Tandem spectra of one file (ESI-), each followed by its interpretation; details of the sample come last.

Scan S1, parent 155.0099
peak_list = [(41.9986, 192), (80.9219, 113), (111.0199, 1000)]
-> Ion C5H3N2O4-, likely [M-H]- of C5H4N2O4; structure open. Estimated probability 0.98. Observed at 5.6 min. Energy setting: 77.
Candidates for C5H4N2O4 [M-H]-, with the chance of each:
- Orotic acid, O=C(O)c1cc(O)nc(O)n1 (0.36)
- 1H-pyrazole-3,5-dicarboxylic acid, O=C(O)c1cc(C(=O)O)[nH]n1 (0.06)
- 2,4-dihydroxypyrimidine-5-carboxylic acid, O=C(O)c1c[nH]c(=O)[nH]c1=O (0.04)
- not listed (0.54)

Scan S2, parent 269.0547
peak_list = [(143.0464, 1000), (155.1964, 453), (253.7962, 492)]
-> The ion is C8H14ClN2O6-. This ion alone may not settle the call. Estimated probability 0.94. Observed at 5.8 min. Energy setting: 77.

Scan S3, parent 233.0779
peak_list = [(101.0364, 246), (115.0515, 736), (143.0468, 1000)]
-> Peaks explained: 143.0468 C5H7N2O3-, 115.0515 C4H7N2O2-, 101.0364 C3H5N2O2-. The ion is C8H13N2O6-. Estimated probability 0.99. Observed at 5.9 min. Energy setting: 77.

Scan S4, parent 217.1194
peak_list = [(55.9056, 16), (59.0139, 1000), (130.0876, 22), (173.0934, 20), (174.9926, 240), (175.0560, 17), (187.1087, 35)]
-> The ion is C9H17N2O4-. Estimated probability 0.99. Observed at 6.1 min. Energy setting: 77.

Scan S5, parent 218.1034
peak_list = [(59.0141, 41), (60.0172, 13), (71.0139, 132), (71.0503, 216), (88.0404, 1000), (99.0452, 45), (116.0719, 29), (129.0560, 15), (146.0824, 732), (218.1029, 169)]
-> Diagnostic: 59.0141 acetate or sugar cross-ring ion. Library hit: pantothenic acid; C9H17NO5; [M-H]-; C(=O)(O)CCNC(=O)C(O)C(C)(C)CO. Belongs to Organic oxygen compounds > Organooxygen compounds. Observed at 6.3 min. Energy setting: 77.

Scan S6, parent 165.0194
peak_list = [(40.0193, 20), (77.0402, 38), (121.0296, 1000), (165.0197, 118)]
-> Ion C8H5O4-, likely [M-H]- of C8H6O4; structure open. Estimated probability 0.95. Observed at 6.8 min. Energy setting: 77.
Candidates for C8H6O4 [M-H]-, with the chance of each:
- Terephthalic acid, O=C(O)c1ccc(C(=O)O)cc1 (0.30)
- not listed (0.70)

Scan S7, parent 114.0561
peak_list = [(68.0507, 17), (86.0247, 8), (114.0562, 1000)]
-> Fragments: 86.0247 C3H4NO2-, 68.0507 C4H6N-. The ion is C5H8NO2-. Estimated probability 1.00. Observed at 7.2 min. Energy setting: 77.

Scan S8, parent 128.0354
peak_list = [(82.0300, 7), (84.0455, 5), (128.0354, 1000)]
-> Fragments: 84.0455 C4H6NO-, 82.0300 C4H4NO-. The ion is C5H6NO3-. Class: Carboxylic acids and derivatives. Estimated probability 1.00. Observed at 7.5 min. Energy setting: 77.

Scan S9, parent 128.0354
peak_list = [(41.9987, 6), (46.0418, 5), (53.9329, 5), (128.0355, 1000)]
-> The ion is C5H6NO3-. Estimated probability 0.92. Observed at 7.9 min. Energy setting: 77.

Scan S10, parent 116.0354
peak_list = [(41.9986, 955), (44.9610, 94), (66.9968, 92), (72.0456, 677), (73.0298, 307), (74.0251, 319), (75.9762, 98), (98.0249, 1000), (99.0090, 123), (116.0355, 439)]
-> Peaks explained: 98.0249 C4H4NO2-, 74.0251 C2H4NO2-, 72.0456 C3H6NO-, 41.9986 CNO-. The ion is C4H6NO3-. Estimated probability 1.00. Observed at 7.9 min. Energy setting: 77.

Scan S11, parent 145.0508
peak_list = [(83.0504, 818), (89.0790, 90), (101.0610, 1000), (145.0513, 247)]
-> Peaks explained: 101.0610 C5H9O2-, 83.0504 C5H7O-. The ion is C6H9O4-. Estimated probability 1.00. Observed at 7.9 min. Energy setting: 77.

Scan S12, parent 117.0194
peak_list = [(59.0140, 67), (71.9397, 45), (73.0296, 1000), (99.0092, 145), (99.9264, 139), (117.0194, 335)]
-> Main product ions: 99.0092 C4H3O3-, 73.0296 C3H5O2-, 59.0140 C2H3O2-. Ion C4H5O4-, likely [M-H]- of C4H6O4; structure open. Estimated probability 0.97. Observed at 8.7 min. Energy setting: 77.
Candidates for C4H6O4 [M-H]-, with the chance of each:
- Succinic acid, O=C(O)CCC(=O)O (0.37)
- not listed (0.63)

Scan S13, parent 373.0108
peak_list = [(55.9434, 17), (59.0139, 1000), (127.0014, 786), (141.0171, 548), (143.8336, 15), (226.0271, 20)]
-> Not annotated. Observed at 8.8 min. Energy setting: 77.

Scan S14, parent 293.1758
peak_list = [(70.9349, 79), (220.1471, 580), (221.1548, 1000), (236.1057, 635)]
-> Ion C17H25O4-, likely [M-H]- of C17H26O4; structure open. Estimated probability 0.97. Observed at 9.3 min. Energy setting: 77.
Candidates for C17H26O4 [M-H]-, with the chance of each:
- CC(C)(C)C1=CC(O)(CCC(=O)O)C=C(C(C)(C)C)C1=O (0.36)
- CCOC(=O)C1=CC(O)(C(C)(C)C)C(=O)C(C(C)(C)C)=C1 (0.04)
- (3,5-ditert-butyl-4-hydroxyphenyl) 3-hydroxypropanoate, CC(C)(C)c1cc(OC(=O)CCO)cc(C(C)(C)C)c1O (0.04)
- not listed (0.56)

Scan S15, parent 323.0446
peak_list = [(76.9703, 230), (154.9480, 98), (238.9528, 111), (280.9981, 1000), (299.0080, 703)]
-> No annotation. Observed at 9.4 min. Energy setting: 77.

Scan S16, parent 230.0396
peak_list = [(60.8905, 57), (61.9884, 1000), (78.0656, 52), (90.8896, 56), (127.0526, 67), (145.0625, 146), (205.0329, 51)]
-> Unknown. Observed at 9.8 min. Energy setting: 77.

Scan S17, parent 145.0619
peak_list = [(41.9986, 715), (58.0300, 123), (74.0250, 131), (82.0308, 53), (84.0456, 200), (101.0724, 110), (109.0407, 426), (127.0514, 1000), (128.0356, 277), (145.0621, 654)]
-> Assigned ions: 128.0356 C5H6NO3-, 127.0514 C5H7N2O2-, 109.0407 C5H5N2O-, 84.0456 C4H6NO-, 74.0250 C2H4NO2-, 41.9986 CNO-. Level 2: Glutamine | C5H10N2O3 | [M-H]- | NC(=O)CCC(N)C(=O)O Ambiguous: Ala-gly (CC(N)C(=O)NCC(=O)O) fits too. Observed at 9.9 min. Energy setting: 77.

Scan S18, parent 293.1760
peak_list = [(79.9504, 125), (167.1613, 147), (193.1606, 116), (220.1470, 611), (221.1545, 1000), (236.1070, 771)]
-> Main product ions: 221.1545 C14H21O2-, 193.1606 C13H21O-. Ion C17H25O4-, likely [M-H]- of C17H26O4; structure open. Estimated probability 0.96. Observed at 10.1 min. Energy setting: 77.
Candidates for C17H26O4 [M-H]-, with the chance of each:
- CC(C)(C)C1=CC(O)(CCC(=O)O)C=C(C(C)(C)C)C1=O (0.36)
- CCOC(=O)C1=CC(O)(C(C)(C)C)C(=O)C(C(C)(C)C)=C1 (0.04)
- (3,5-ditert-butyl-4-hydroxyphenyl) 3-hydroxypropanoate, CC(C)(C)c1cc(OC(=O)CCO)cc(C(C)(C)C)c1O (0.04)
- not listed (0.56)

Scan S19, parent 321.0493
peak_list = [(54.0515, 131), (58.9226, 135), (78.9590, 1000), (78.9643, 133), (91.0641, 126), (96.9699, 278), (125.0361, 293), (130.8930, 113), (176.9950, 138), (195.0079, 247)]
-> Peaks explained: 176.9950 C5H6O5P-, 125.0361 C5H5N2O2-, 96.9699 H2O4P-, 78.9590 O3P-. Thymidine 5'-monophosphate, C10H15N2O8P, [M-H]-, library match (level 2). SMILES Cc1cn(C2CC(O)C(COP(=O)(O)O)O2)c(=O)[nH]c1=O. Observed at 10.3 min. Energy setting: 77.

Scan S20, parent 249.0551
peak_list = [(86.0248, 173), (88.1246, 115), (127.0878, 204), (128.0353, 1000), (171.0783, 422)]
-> Assigned ions: 171.0783 C7H11N2O3-, 128.0353 C5H6NO3-, 127.0878 C6H11N2O-. Best structure, with high confidence: gamma-Glutamylcysteine, NC(CCC(=O)NC(CS)C(=O)O)C(=O)O (C8H14N2O5S, [M-H]-). Estimated probability 0.92. Observed at 11.0 min. Energy setting: 77.
Candidates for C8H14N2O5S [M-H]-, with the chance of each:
- gamma-Glutamylcysteine, NC(CCC(=O)NC(CS)C(=O)O)C(=O)O (0.92)
- not listed (0.08)

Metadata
Acquired on: Thermo Orbitrap Exploris 240
Sample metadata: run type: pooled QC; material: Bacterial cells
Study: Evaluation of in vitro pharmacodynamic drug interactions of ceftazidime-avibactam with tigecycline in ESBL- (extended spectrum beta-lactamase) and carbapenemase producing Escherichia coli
